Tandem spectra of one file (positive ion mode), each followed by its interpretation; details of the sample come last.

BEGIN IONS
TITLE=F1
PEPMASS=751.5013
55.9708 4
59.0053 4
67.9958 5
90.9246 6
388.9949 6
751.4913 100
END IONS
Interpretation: Unknown. Collision energy 27.5.

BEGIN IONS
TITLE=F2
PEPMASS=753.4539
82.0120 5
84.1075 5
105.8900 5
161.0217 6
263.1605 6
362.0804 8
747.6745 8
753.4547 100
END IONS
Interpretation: No annotation. Collision energy 27.5.

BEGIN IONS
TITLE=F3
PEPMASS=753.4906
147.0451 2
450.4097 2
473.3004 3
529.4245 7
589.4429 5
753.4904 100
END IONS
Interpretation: Not annotated. Collision energy 27.5.

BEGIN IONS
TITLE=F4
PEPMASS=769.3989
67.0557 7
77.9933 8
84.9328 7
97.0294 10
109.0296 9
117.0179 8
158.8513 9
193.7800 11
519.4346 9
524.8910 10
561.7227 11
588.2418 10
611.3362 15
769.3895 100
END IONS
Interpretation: Unassigned. Collision energy 27.5.

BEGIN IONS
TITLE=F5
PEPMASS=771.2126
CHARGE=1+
81.0340 5 C5H5O+
89.0391 7 C7H5+
117.0338 14 C8H5O+
137.0600 3
145.0285 33 C9H5O2+
149.0596 7 C9H9O2+
158.0599 6
177.0546 100 C10H9O3+
186.0548 19
287.0551 7 C15H11O6+
329.0664 4
339.1080 3
END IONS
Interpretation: The ion is C37H39O18+. Collision energy 27.5.

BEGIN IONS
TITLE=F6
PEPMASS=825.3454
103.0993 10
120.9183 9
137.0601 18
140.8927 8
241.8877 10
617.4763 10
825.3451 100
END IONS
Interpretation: Unassigned. Collision energy 27.5.

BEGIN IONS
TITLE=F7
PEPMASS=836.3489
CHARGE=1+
122.0366 8
129.0704 9 C10H9+
131.0499 7 C9H7O+
137.0596 100 C8H9O2+
151.0393 10 C8H7O3+
157.0656 7 C11H9O+
175.0755 6 C11H11O2+
187.0748 15 C12H11O2+
189.0916 10 C12H13O2+
201.0915 5 C13H13O2+
217.0867 5 C13H13O3+
219.1021 6 C13H15O3+
291.1018 4 C19H15O3+
539.2077 15 C33H31O7+
557.2190 7 C33H33O8+
599.2271 17 C35H35O9+
617.2396 6 C35H37O10+
663.2593 6
END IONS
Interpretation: Likely formula C44H50O15 ([M+NH4]+, ion C44H54NO15+). Collision energy 27.5.

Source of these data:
Species named by the depositors: Ginkgo biloba
Acquired on: Q Exactive
Dataset: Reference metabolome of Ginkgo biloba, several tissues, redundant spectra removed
